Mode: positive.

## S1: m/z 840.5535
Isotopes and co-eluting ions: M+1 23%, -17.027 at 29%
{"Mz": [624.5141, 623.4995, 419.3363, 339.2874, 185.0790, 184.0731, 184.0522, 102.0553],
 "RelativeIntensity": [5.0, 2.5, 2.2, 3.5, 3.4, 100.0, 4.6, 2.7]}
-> Precursor ion composition C49H79NO8P+; no structure assigned. RT 490 s. CE 30.

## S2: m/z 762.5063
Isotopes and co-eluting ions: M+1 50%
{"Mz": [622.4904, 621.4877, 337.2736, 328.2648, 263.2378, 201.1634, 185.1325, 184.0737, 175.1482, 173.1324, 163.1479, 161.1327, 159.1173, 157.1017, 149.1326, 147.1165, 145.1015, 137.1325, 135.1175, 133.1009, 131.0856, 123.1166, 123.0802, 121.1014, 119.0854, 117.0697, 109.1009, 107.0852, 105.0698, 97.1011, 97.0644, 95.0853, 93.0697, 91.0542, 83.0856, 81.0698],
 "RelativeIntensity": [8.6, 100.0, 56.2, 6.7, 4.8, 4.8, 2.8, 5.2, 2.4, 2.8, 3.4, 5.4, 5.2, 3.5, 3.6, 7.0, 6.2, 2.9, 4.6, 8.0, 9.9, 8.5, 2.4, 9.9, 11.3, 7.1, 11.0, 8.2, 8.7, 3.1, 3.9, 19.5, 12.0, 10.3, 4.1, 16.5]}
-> The ion is C43H73NO8P+. Likely class: Glycerophospholipids. RT 514 s. CE 30.

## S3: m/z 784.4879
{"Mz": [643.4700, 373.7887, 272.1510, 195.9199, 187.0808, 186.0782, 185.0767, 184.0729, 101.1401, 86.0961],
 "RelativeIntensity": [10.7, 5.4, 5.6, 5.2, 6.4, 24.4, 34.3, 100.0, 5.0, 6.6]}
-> The ion is C43H72NNaO8P+. Likely class: Glycerophospholipids. Another ion of the same compound would help confirm this. RT 519 s. CE 30.

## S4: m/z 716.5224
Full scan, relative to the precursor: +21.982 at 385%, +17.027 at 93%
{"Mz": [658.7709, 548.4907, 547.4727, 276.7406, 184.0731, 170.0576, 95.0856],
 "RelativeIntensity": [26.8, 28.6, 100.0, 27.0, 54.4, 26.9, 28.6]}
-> The ion is C39H75NO8P+. Likely class: Glycerophospholipids. RT 562 s. CE 30.

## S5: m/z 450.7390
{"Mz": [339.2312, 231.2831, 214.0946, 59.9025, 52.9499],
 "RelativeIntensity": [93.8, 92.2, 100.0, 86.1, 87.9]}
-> No confident match or formula. RT 572 s. CE 30.

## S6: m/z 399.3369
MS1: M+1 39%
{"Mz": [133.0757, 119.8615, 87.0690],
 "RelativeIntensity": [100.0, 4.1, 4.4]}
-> The ion is C26H43N2O+. RT 578 s. CE 30.

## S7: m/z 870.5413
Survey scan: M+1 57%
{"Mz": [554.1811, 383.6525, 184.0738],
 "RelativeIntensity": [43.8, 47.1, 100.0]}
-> Lipid PC 40:7 (C48H82NO8P, [M+K]+); chains and positions are not fixed. Another ion of the same compound would help confirm this. RT 597 s. CE 30.

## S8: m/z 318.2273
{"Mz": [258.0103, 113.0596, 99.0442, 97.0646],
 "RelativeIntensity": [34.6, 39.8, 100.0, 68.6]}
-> The ion is C16H32NO5+. RT 606 s. CE 30.

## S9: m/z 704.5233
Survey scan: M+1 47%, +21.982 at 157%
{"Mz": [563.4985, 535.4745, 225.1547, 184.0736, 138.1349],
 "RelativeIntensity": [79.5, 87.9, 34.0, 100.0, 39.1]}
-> Precursor ion composition C38H75NO8P+; no structure assigned. RT 616 s. CE 30.

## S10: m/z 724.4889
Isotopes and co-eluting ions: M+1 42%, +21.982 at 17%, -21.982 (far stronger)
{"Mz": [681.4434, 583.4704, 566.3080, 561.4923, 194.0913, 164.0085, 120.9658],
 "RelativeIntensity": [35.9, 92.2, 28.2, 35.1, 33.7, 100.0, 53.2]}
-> Ion C38H72NNaO8P+, likely [M+Na]+ of C38H72NO8P; structure open. Likely class: Glycerophospholipids. RT 623 s. CE 30.

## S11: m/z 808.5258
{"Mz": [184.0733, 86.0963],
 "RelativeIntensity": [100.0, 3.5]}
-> The ion is C43H80KNO8P+. Likely class: Glycerophospholipids. Another ion of the same compound would help confirm this. RT 639 s. CE 30.

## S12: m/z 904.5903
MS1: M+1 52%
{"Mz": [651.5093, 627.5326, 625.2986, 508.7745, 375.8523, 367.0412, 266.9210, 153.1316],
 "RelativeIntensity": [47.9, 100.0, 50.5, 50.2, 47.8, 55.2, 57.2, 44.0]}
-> Level 3: PI 38:4 | C47H83O13P | [M+NH4]+. RT 643 s. CE 30.

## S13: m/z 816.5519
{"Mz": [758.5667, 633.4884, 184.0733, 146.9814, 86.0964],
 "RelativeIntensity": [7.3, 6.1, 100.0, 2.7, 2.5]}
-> The ion is C45H80NNaO8P+. Likely class: Glycerophospholipids. Another ion of the same compound would help confirm this. RT 647 s. CE 30.

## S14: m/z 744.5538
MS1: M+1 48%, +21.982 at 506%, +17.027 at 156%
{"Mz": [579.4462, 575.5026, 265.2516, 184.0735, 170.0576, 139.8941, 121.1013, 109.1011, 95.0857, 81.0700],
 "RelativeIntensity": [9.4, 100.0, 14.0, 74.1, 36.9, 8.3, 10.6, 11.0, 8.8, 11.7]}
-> The ion is C41H79NO8P+. Likely class: Glycerophospholipids. RT 672 s. CE 30.

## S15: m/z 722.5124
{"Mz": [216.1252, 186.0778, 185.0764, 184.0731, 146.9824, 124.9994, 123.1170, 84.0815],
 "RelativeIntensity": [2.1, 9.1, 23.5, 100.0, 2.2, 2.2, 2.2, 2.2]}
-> The ion is C41H73NO7P+. Likely class: Glycerophospholipids. RT 674 s. CE 30.

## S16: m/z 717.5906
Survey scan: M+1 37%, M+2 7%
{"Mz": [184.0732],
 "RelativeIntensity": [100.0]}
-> Ion C40H82N2O6P+, likely [M+H]+ of C40H81N2O6P; structure open. RT 679 s. CE 30.

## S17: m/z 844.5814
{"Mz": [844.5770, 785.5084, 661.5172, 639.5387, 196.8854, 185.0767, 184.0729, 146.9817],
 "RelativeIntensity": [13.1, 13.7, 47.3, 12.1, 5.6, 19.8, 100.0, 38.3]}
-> The ion is C47H84NNaO8P+. RT 689 s. CE 30.

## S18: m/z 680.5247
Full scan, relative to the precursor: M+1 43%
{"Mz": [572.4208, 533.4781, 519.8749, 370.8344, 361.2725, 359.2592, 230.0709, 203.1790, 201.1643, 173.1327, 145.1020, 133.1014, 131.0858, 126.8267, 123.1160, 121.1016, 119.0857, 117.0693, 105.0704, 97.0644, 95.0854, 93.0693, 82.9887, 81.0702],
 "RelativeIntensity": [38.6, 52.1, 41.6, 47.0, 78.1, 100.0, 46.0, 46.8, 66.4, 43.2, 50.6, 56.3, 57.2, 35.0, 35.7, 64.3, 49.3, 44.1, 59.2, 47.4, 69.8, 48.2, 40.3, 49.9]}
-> The ion is C43H70NO5+. RT 716 s. CE 30.

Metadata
Sample origin: Caenorhabditis elegans
Mass spectrometer: Thermo Orbitrap ID-X Tribrid
Study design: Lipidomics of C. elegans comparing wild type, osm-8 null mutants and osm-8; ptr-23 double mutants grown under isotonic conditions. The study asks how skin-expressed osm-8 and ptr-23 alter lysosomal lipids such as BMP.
Method: positive mode lipidomics, C18
Genotype: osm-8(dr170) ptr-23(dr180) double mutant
Time: day 1 adult
Medium: NGM plates with OP50, 51 mM NaCl
Material: whole worms (day 1 adults)
Dataset: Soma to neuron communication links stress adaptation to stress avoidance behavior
